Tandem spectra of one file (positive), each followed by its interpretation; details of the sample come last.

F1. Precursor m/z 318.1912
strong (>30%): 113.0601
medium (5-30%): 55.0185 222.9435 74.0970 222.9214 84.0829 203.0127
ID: Composition C15H28NO6+; not identified further. Estimated probability 0.94. Retention time: 8.7 min.
Fragment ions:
  113.0601 C6H9O2+
  74.0970 C4H12N+
  55.0185 C3H3O+

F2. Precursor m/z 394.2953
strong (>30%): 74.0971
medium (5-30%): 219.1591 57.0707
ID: Composition C23H40NO4+; not identified further. Estimated probability 0.99. Retention time: 8.7 min.
Fragment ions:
  219.1591 C11H23O4+
  74.0971 C4H12N+
  57.0707 C4H9+

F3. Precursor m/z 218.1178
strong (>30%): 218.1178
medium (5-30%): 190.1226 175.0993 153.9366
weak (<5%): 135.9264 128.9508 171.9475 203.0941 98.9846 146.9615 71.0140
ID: Composition C13H16NO2+; not identified further. Estimated probability 0.98. Retention time: 8.8 min.
Candidates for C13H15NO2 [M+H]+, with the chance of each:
  0.06 7-methoxy-1,2,4-trimethylindole-3-carbaldehyde, COc1ccc(C)c2c(C=O)c(C)n(C)c12
  0.04 5-methoxy-1,2,7-trimethylindole-3-carbaldehyde, COc1cc(C)c2c(c1)c(C=O)c(C)n2C
  0.90 none of these
Fragment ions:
  218.1178 C13H16NO2+ (precursor)
  203.0941 C12H13NO2+•
  190.1226 C12H16NO+
  175.0993 C11H13NO+•

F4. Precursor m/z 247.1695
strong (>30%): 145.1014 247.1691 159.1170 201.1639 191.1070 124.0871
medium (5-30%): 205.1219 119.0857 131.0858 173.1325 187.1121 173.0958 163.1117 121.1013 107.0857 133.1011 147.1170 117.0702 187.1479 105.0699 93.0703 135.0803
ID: Composition C16H23O2+; not identified further. Estimated probability 1.00. Retention time: 8.9 min.
Fragment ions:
  247.1691 C16H23O2+ (precursor)
  205.1219 C13H17O2+
  201.1639 C15H21+
  191.1070 C12H15O2+
  187.1479 C14H19+
  187.1121 C13H15O+
  173.1325 C13H17+
  173.0958 C12H13O+
  163.1117 C11H15O+
  159.1170 C12H15+
  147.1170 C11H15+
  145.1014 C11H13+
  135.0803 C9H11O+
  133.1011 C10H13+
  131.0858 C10H11+
  121.1013 C9H13+
  119.0857 C9H11+
  117.0702 C9H9+
  107.0857 C8H11+
  105.0699 C8H9+
  93.0703 C7H9+

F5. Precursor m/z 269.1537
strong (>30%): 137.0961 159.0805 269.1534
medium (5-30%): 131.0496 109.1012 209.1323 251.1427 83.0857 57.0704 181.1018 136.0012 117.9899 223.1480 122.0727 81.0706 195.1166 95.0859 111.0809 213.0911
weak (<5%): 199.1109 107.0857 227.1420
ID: Composition C18H21O2+; not identified further. Estimated probability 0.99. Retention time: 9.1 min.
Fragment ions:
  269.1534 C18H21O2+ (precursor)
  251.1427 C18H19O+
  223.1480 C17H19+
  213.0911 C14H13O2+
  209.1323 C16H17+
  195.1166 C15H15+
  181.1018 C14H13+
  159.0805 C11H11O+
  137.0961 C9H13O+
  131.0496 C9H7O+
  111.0809 C7H11O+
  109.1012 C8H13+
  107.0857 C8H11+
  95.0859 C7H11+
  83.0857 C6H11+
  81.0706 C6H9+
  57.0704 C4H9+

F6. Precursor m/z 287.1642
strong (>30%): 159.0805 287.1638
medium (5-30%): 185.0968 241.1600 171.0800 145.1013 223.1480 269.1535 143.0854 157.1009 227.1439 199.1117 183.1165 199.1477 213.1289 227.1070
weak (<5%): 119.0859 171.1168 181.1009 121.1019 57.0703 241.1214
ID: Composition C18H23O3+; not identified further. Class: Prenol lipids. Estimated probability 1.00. Retention time: 9.1 min.
Fragment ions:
  287.1638 C18H23O3+ (precursor)
  269.1535 C18H21O2+
  241.1600 C17H21O+
  227.1439 C16H19O+
  227.1070 C15H15O2+
  223.1480 C17H19+
  199.1477 C15H19+
  199.1117 C14H15O+
  185.0968 C13H13O+
  183.1165 C14H15+
  181.1009 C14H13+
  171.1168 C13H15+
  171.0800 C12H11O+
  159.0805 C11H11O+
  157.1009 C12H13+
  145.1013 C11H13+
  143.0854 C11H11+
  119.0859 C9H11+

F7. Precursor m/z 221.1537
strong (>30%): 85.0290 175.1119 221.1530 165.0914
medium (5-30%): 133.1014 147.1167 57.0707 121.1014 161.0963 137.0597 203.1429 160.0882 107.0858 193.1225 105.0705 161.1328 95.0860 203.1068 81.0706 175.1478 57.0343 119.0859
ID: Composition C14H21O2+; not identified further. Estimated probability 1.00. Retention time: 9.2 min.
Fragment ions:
  221.1530 C14H21O2+ (precursor)
  203.1429 C14H19O+
  193.1225 C12H17O2+
  175.1478 C13H19+
  175.1119 C12H15O+
  165.0914 C10H13O2+
  161.1328 C12H17+
  161.0963 C11H13O+
  160.0882 C11H12O+•
  147.1167 C11H15+
  137.0597 C8H9O2+
  133.1014 C10H13+
  121.1014 C9H13+
  119.0859 C9H11+
  107.0858 C8H11+
  105.0705 C8H9+
  95.0860 C7H11+
  85.0290 C4H5O2+
  81.0706 C6H9+
  57.0707 C4H9+
  57.0343 C3H5O+

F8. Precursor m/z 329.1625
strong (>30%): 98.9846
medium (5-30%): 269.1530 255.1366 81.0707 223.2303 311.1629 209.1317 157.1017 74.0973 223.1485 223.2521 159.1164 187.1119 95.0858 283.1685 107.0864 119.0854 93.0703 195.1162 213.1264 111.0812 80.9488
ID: Composition C20H22N2NaO+; not identified further. This ion alone may not settle the call. Estimated probability 0.96. Retention time: 9.2 min.
Fragment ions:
  223.1485 C17H19+
  213.1264 C13H18NaO+
  187.1119 C13H15O+
  159.1164 C12H15+
  157.1017 C12H13+
  119.0854 C9H11+
  111.0812 C7H11O+
  107.0864 C8H11+
  95.0858 C7H11+
  93.0703 C7H9+
  81.0707 C6H9+
  74.0973 C4H12N+

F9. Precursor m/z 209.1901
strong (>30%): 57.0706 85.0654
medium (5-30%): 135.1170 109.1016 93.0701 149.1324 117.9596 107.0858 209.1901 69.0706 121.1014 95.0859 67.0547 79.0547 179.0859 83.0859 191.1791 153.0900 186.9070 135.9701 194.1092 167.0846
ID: Composition C14H25O+; not identified further. Estimated probability 1.00. Retention time: 9.2 min.
Candidates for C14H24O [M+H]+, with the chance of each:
  0.21 7,11-dimethyldodeca-6,10-dien-5-one, CCCCC(=O)C=C(C)CCC=C(C)C
  0.03 2,6,10-trimethylundeca-5,9-dien-4-one, CC(C)=CCCC(C)=CC(=O)CC(C)C
  0.76 none of these
Fragment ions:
  209.1901 C14H25O+ (precursor)
  191.1791 C14H23+
  149.1324 C11H17+
  135.1170 C10H15+
  121.1014 C9H13+
  109.1016 C8H13+
  107.0858 C8H11+
  95.0859 C7H11+
  93.0701 C7H9+
  85.0654 C5H9O+
  83.0859 C6H11+
  79.0547 C6H7+
  69.0706 C5H9+
  67.0547 C5H7+
  57.0706 C4H9+

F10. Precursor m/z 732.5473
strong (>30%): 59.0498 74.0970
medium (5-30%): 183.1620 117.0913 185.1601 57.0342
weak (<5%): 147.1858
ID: Composition C36H78NO13+; not identified further. Estimated probability 0.96. Retention time: 9.4 min.
Fragment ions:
  117.0913 C6H13O2+
  59.0498 C3H7O+
  57.0342 C3H5O+

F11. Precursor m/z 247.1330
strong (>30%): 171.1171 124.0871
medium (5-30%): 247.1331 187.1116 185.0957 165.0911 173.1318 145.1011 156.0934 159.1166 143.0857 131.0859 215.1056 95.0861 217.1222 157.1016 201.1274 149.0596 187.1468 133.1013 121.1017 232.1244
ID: Composition C15H19O3+; not identified further. Estimated probability 0.99. Retention time: 9.4 min.
Fragment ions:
  247.1331 C15H19O3+ (precursor)
  217.1222 C14H17O2+
  201.1274 C14H17O+
  187.1116 C13H15O+
  185.0957 C13H13O+
  171.1171 C13H15+
  165.0911 C10H13O2+
  159.1166 C12H15+
  157.1016 C12H13+
  156.0934 C12H12+•
  149.0596 C9H9O2+
  145.1011 C11H13+
  143.0857 C11H11+
  133.1013 C10H13+
  131.0859 C10H11+
  121.1017 C9H13+
  95.0861 C7H11+

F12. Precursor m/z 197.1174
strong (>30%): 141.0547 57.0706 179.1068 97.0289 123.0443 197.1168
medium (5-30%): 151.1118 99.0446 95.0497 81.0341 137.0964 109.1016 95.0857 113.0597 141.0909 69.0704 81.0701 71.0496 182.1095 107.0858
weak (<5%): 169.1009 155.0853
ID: Composition C11H17O3+; not identified further. Estimated probability 1.00. Retention time: 9.5 min.
Fragment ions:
  197.1168 C11H17O3+ (precursor)
  179.1068 C11H15O2+
  151.1118 C10H15O+
  141.0909 C8H13O2+
  141.0547 C7H9O3+
  137.0964 C9H13O+
  123.0443 C7H7O2+
  113.0597 C6H9O2+
  109.1016 C8H13+
  107.0858 C8H11+
  99.0446 C5H7O2+
  97.0289 C5H5O2+
  95.0857 C7H11+
  95.0497 C6H7O+
  81.0701 C6H9+
  81.0341 C5H5O+
  71.0496 C4H7O+
  69.0704 C5H9+
  57.0706 C4H9+

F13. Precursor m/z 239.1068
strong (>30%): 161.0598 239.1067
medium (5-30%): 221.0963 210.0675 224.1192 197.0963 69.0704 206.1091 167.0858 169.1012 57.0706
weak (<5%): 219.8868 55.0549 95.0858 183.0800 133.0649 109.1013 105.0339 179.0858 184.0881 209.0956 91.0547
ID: Composition C16H15O2+; not identified further. Estimated probability 1.00. Retention time: 9.6 min.
Fragment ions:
  239.1067 C16H15O2+ (precursor)
  221.0963 C16H13O+
  210.0675 C14H10O2+•
  197.0963 C14H13O+
  183.0800 C13H11O+
  169.1012 C13H13+
  167.0858 C13H11+
  161.0598 C10H9O2+
  133.0649 C9H9O+
  105.0339 C7H5O+
  69.0704 C5H9+
  57.0706 C4H9+
  55.0549 C4H7+

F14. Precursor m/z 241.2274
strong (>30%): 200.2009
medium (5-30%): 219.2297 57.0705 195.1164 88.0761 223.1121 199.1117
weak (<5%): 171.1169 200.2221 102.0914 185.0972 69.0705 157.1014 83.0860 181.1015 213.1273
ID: Composition C14H29N2O+; not identified further. Estimated probability 0.95. Retention time: 9.7 min.
Fragment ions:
  200.2009 C12H26NO+
  102.0914 C5H12NO+
  88.0761 C4H10NO+
  57.0705 C4H9+

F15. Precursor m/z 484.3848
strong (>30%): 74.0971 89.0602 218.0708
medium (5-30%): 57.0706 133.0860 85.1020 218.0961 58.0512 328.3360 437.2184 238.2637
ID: Composition C24H54NO8+; not identified further. Class: Organooxygen compounds. Estimated probability 0.92. Retention time: 9.9 min.
Fragment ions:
  133.0860 C6H13O3+
  89.0602 C4H9O2+
  85.1020 C6H13+
  57.0706 C4H9+

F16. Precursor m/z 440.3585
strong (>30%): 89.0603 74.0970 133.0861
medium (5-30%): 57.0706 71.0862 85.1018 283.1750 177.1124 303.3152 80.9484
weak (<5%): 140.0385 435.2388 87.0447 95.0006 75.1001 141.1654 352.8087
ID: Composition C22H50NO7+; not identified further. Class: Organooxygen compounds. Estimated probability 1.00. Retention time: 9.9 min.
Fragment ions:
  283.1750 C12H27O7+
  177.1124 C8H17O4+
  133.0861 C6H13O3+
  89.0603 C4H9O2+
  87.0447 C4H7O2+
  85.1018 C6H13+
  71.0862 C5H11+
  57.0706 C4H9+

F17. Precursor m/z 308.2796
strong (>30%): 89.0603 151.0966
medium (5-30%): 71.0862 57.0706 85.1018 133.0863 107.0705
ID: Ion C16H38NO4+, likely [M+NH4]+ of C16H34O4; structure open. Class: Organooxygen compounds. Estimated probability 0.96. Retention time: 9.9 min.
Candidates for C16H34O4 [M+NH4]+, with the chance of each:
  0.49 2-[2-(2-decoxyethoxy)ethoxy]ethanol, CCCCCCCCCCOCCOCCOCCO
  0.14 2-[2-[2-(8-methylnonoxy)ethoxy]ethoxy]ethanol, CC(C)CCCCCCCOCCOCCOCCO
  0.06 2-[2-[2-(3-methylnonoxy)ethoxy]ethoxy]ethanol, CCCCCCC(C)CCOCCOCCOCCO
  0.04 2-[2-[2-(7-methylnonoxy)ethoxy]ethoxy]ethanol, CCC(C)CCCCCCOCCOCCOCCO
  0.27 none of these
Fragment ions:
  151.0966 C6H15O4+
  107.0705 C4H11O3+
  85.1018 C6H13+
  71.0862 C5H11+
  57.0706 C4H9+

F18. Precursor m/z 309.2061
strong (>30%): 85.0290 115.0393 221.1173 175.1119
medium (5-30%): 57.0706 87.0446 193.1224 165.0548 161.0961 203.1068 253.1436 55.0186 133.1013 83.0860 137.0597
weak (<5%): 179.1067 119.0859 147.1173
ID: Ion C18H29O4+, likely [M+H]+ of C18H28O4; structure open. Estimated probability 0.84. Retention time: 10.0 min.
Fragment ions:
  253.1436 C14H21O4+
  221.1173 C13H17O3+
  193.1224 C12H17O2+
  179.1067 C11H15O2+
  175.1119 C12H15O+
  165.0548 C9H9O3+
  161.0961 C11H13O+
  137.0597 C8H9O2+
  133.1013 C10H13+
  115.0393 C5H7O3+
  87.0446 C4H7O2+
  85.0290 C4H5O2+
  83.0860 C6H11+
  57.0706 C4H9+
  55.0186 C3H3O+

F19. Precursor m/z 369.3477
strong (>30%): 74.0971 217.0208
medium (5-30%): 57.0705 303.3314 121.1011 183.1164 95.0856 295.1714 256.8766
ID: Composition C22H45N2O2+; not identified further. Estimated probability 0.96. Retention time: 10.0 min.
Fragment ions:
  121.1011 C9H13+
  95.0856 C7H11+
  74.0971 C4H12N+
  57.0705 C4H9+

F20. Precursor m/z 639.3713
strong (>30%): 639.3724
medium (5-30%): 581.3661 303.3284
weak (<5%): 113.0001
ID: Ion C32H56NaO11+, likely [M+Na]+ of C32H56O11; structure open. This ion alone may not settle the call. Estimated probability 0.92. Retention time: 10.0 min.
Fragment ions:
  639.3724 C32H56NaO11+ (precursor)
  581.3661 C30H54NaO9+

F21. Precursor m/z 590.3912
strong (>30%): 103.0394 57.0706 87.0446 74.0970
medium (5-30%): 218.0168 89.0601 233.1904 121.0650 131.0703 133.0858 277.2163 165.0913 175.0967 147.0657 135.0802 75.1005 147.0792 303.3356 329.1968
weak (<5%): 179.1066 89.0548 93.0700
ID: Composition C30H56NO10+; not identified further. Class: Benzene and substituted derivatives. Estimated probability 0.95. Retention time: 10.0 min.
Fragment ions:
  329.1968 C17H29O6+
  277.2163 C18H29O2+
  233.1904 C16H25O+
  179.1066 C11H15O2+
  175.0967 C8H15O4+
  165.0913 C10H13O2+
  147.0657 C6H11O4+
  135.0802 C9H11O+
  133.0858 C6H13O3+
  131.0703 C6H11O3+
  121.0650 C8H9O+
  103.0394 C4H7O3+
  93.0700 C7H9+
  89.0601 C4H9O2+
  87.0446 C4H7O2+
  57.0706 C4H9+

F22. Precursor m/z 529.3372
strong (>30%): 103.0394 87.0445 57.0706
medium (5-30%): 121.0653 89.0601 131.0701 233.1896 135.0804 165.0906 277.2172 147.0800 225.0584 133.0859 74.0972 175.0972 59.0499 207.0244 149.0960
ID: Composition C28H49O9+; not identified further. Estimated probability 0.99. Retention time: 10.0 min.
Fragment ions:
  277.2172 C18H29O2+
  233.1896 C16H25O+
  175.0972 C8H15O4+
  165.0906 C10H13O2+
  149.0960 C10H13O+
  147.0800 C10H11O+
  135.0804 C9H11O+
  133.0859 C6H13O3+
  131.0701 C6H11O3+
  121.0653 C8H9O+
  103.0394 C4H7O3+
  89.0601 C4H9O2+
  87.0445 C4H7O2+
  59.0499 C3H7O+
  57.0706 C4H9+

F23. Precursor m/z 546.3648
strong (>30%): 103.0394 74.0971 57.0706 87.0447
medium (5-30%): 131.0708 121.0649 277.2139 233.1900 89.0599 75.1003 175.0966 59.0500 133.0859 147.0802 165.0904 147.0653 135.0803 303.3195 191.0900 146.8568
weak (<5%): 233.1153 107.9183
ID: Composition C28H52NO9+; not identified further. Estimated probability 0.96. Retention time: 10.1 min.
Fragment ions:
  233.1900 C16H25O+
  175.0966 C8H15O4+
  165.0904 C10H13O2+
  147.0802 C10H11O+
  147.0653 C6H11O4+
  135.0803 C9H11O+
  133.0859 C6H13O3+
  131.0708 C6H11O3+
  121.0649 C8H9O+
  103.0394 C4H7O3+
  89.0599 C4H9O2+
  87.0447 C4H7O2+
  59.0500 C3H7O+
  57.0706 C4H9+

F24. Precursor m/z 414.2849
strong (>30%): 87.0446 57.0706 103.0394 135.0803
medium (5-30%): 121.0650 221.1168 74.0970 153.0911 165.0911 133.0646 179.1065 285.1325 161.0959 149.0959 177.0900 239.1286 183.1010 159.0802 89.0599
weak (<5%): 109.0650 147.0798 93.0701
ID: Composition C22H40NO6+; not identified further. Estimated probability 0.93. Retention time: 10.1 min.
Fragment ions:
  239.1286 C13H19O4+
  221.1168 C13H17O3+
  179.1065 C11H15O2+
  165.0911 C10H13O2+
  161.0959 C11H13O+
  159.0802 C11H11O+
  153.0911 C9H13O2+
  149.0959 C10H13O+
  135.0803 C9H11O+
  133.0646 C9H9O+
  121.0650 C8H9O+
  109.0650 C7H9O+
  103.0394 C4H7O3+
  87.0446 C4H7O2+
  57.0706 C4H9+

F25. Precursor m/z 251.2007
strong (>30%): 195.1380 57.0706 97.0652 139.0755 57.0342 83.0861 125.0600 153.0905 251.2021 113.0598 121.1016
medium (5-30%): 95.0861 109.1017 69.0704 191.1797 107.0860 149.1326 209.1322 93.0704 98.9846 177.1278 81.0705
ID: Composition C16H27O2+; not identified further. Estimated probability 1.00. Retention time: 10.2 min.
Fragment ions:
  251.2021 C16H27O2+ (precursor)
  195.1380 C12H19O2+
  191.1797 C14H23+
  177.1278 C12H17O+
  153.0905 C9H13O2+
  149.1326 C11H17+
  139.0755 C8H11O2+
  125.0600 C7H9O2+
  121.1016 C9H13+
  113.0598 C6H9O2+
  109.1017 C8H13+
  107.0860 C8H11+
  97.0652 C6H9O+
  95.0861 C7H11+
  93.0704 C7H9+
  83.0861 C6H11+
  81.0705 C6H9+
  69.0704 C5H9+
  57.0706 C4H9+
  57.0342 C3H5O+

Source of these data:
Source given for the study: environmental samples
Acquired on: Q Exactive
Setting: shipboard incubation experiment
Method: LC-MS/MS positive mode, Q Exactive
Material: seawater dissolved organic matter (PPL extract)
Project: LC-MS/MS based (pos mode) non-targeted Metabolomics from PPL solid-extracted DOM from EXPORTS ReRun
